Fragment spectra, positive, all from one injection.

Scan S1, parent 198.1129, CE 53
	70.0653=999 (C4H8N+)
	72.0810=53 (C4H10N+)
	84.0809=173 (C5H10N+)
	100.0757=44 (C5H10NO+ loss of C5H6O2)
	105.0701=58 (C8H9+ loss of C2H7NO3)
	126.0553=56 (C6H8NO2+ loss of C4H8O)
	180.1023=81 (C10H14NO2+ loss of H2O)
	198.1129=825 (precursor)
Result: Ion formula C10H16NO3+; adduct and structure open. Retention time: 1044 s.

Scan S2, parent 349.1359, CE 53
	60.0559=166
	70.0653=650 (C4H8N+)
	71.0493=60 (C4H7O+)
	72.0809=58 (C4H10N+)
	84.0809=177 (C5H10N+)
	95.0604=69 (C5H7N2+)
	112.0871=91 (C5H10N3+)
	116.0708=132 (C5H10NO2+)
	130.0865=47 (C6H12NO2+)
	130.0978=51 (C5H12N3O+)
	158.0926=75 (C6H12N3O2+)
	175.1194=999 (C6H15N4O2+)
	176.1233=68
	234.0988=208
	236.0552=44 (C11H10NO5+)
	349.1357=522 (precursor)
Result: Ion C12H21N4O8+, likely [M+H]+ of C12H20N4O8; structure open. Likely class: Carboxylic acids and derivatives. Retention time: 1032 s.
Chance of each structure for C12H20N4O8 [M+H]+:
  N=C(N)NCCCC(NC(=O)C(O)(CC(=O)O)CC(=O)O)C(=O)O, p=0.11
  NC(N)=NCCCC(N)C(=O)OC(=O)CC(O)(CC(=O)O)C(=O)O, p=0.04
  N2-(2-Carboxymethyl-2-hydroxysuccinoyl)arginine, COC(=O)C(O)(CC(=O)O)C(=O)NC(CCCNC(=N)N)C(=O)O, p=0.03
  something else, p=0.82

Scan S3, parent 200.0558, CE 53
	60.0811=74
	63.0232=254 (C5H3+)
	70.0653=255 (C4H8N+)
	72.0809=63
	80.0496=403 (C5H6N+)
	81.0336=98 (C5H5O+)
	84.0809=518 (C5H10N+)
	104.1071=495
	107.0493=67 (C7H7O+ loss of CH3NO4)
	108.0445=342 (C6H6NO+ loss of C2H4O4)
	111.0555=85
	123.0318=62
	136.0397=93 (C7H6NO2+ loss of CH2O2 + H2O)
	140.0709=142
	154.0502=487 (C7H8NO3+ loss of CH2O2)
	182.0453=999 (C8H8NO4+ loss of H2O)
	183.0485=91
	200.0559=889 (precursor)
Result: Ion C8H10NO5+, likely [M+H]+ of C8H9NO5; structure open. Retention time: 1047 s.

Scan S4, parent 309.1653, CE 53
	56.0498=41 (C3H6N+)
	67.0545=51 (C5H7+)
	69.0337=43 (C4H5O+)
	84.0810=999 (C5H10N+)
	85.0843=47
	99.0443=41 (C5H7O2+)
	117.0548=45 (C5H9O3+)
	130.0866=470 (C6H12NO2+)
	180.0871=65 (C6H14NO5+)
	309.1663=849 (precursor)
Result: Ion C12H25N2O7+, likely [M+H]+ of C12H24N2O7; structure open. Retention time: 1044 s.
Chance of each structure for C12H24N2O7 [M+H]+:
  fructosyl-lysine, NC(CCCCNCC(=O)C(O)C(O)C(O)CO)C(=O)O, p=0.27
  NCCCCC(NCC1(O)OC(CO)C(O)C1O)C(=O)O, p=0.07
  NC(CCCCNCC1(O)OCC(O)C(O)C1O)C(=O)O, p=0.05
  NCCCCC(NCC(=O)C(O)C(O)C(O)CO)C(=O)O, p=0.05
  NCCCCC(NCC1(O)OCC(O)C(O)C1O)C(=O)O, p=0.04
  something else, p=0.52

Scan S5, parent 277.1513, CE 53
	56.0498=61 (C3H6N+)
	70.0653=955 (C4H8N+)
	74.0602=193 (C3H8NO+)
	74.0714=79
	84.0809=410 (C5H10N+)
	86.0602=146 (C4H8NO+)
	102.0551=83 (C4H8NO2+)
	115.0868=82 (C5H11N2O+)
	116.0708=284 (C5H10NO2+)
	120.0658=174 (C4H10NO3+)
	130.0866=140 (C6H12NO2+)
	133.0974=80 (C5H13N2O2+)
	162.0879=94 (C5H12N3O3+)
	232.1297=75 (C9H18N3O4+ loss of CH3NO)
	234.1854=97
	242.0664=61
	259.1657=163
	277.1508=999 (precursor)
Result: Ion C10H21N4O5+, likely [M+H]+ of C10H20N4O5; structure open. Retention time: 1040 s.
Chance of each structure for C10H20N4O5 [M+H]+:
  CC(O)C(NC(=N)NCCCC(N)C(=O)O)C(=O)O (in silico), p=0.19
  something else, p=0.81

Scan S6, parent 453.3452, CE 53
	67.0545=47 (C5H7+)
	70.0653=60 (C4H8N+)
	83.0857=47 (C6H11+)
	84.0810=349 (C5H10N+)
	100.1122=397 (C6H14N+)
	128.0710=49 (C6H10NO2+)
	130.0865=94 (C6H12NO2+)
	182.1545=83 (C11H20NO+)
	209.1655=236 (C12H21N2O+)
	210.1497=241 (C12H20NO2+)
	226.1920=75 (C12H24N3O+)
	326.2805=41 (C18H36N3O2+)
	417.1878=50
	434.2147=72
	435.1985=176
	435.3334=160 (C24H43N4O3+ loss of H2O)
	436.3358=46
	453.3442=999 (precursor)
Result: Ion formula C24H45N4O4+; adduct and structure open. Retention time: 1037 s.

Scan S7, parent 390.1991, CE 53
	68.0496=62 (C4H6N+)
	70.0653=663 (C4H8N+)
	72.0809=60 (C4H10N+)
	84.0446=189 (C4H6NO+)
	84.0809=350 (C5H10N+)
	102.0551=63 (C4H8NO2+)
	111.0667=59 (C4H7N4+)
	116.0708=97 (C5H10NO2+)
	130.0868=86 (C6H12NO2+)
	148.0608=62 (C5H10NO4+)
	149.0237=199 (C8H5O3+)
	175.1192=72 (C6H15N4O2+)
	275.1351=122 (C10H19N4O5+)
	301.1504=99 (C12H21N4O5+ loss of C3H7NO2)
	345.1772=223 (C14H25N4O6+ loss of CH3NO)
	373.1344=62
	373.1736=120 (C15H25N4O7+ loss of NH3)
	390.1992=999 (precursor)
Result: Level 4: C15H27N5O7 | [M+H]+. Retention time: 1036 s.

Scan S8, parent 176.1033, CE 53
	70.0653=999 (C4H8N+)
	71.0687=54
	72.0809=99 (C4H10N+)
	74.0238=113 (C2H4NO2+)
	88.0394=144 (C3H6NO2+ loss of C3H8N2O)
	99.0442=212 (C5H7O2+ loss of CH7N3O)
	102.0551=65 (C4H8NO2+ loss of C2H6N2O)
	113.0711=133 (C5H9N2O+ loss of CH5NO2)
	114.0551=125 (C5H8NO2+ loss of CH6N2O)
	115.0867=458 (C5H11N2O+ loss of CH3NO2)
	116.0708=246 (C5H10NO2+ loss of CH4N2O)
	117.0548=518 (C5H9O3+ loss of CH5N3)
	133.0971=55 (C5H13N2O2+ loss of HNCO)
	134.0450=92
	149.0235=114
	158.1176=56
	159.0767=483 (C6H11N2O3+ loss of NH3)
	176.1055=105
Result: Ion C6H14N3O3+, likely [M+H]+ of C6H13N3O3; structure open. Retention time: 1039 s.
Chance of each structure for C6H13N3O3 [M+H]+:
  Citrulline, NC(=O)NCCCC(N)C(=O)O, p=0.46
  5-amino-2-(carbamoylamino)pentanoic acid, NCCCC(NC(N)=O)C(=O)O, p=0.11
  something else, p=0.43

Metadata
Source given for the study: Mus musculus
Mass spectrometer: Thermo Q Exactive Orbitrap
Study design: Germ-free NOD mice were colonized with stool microbiota from human trial participants who did or did not respond to short-chain fatty acid biotherapy. Stool metabolomes of the pups were compared between mice receiving responder and non-responder microbiota.
Sample: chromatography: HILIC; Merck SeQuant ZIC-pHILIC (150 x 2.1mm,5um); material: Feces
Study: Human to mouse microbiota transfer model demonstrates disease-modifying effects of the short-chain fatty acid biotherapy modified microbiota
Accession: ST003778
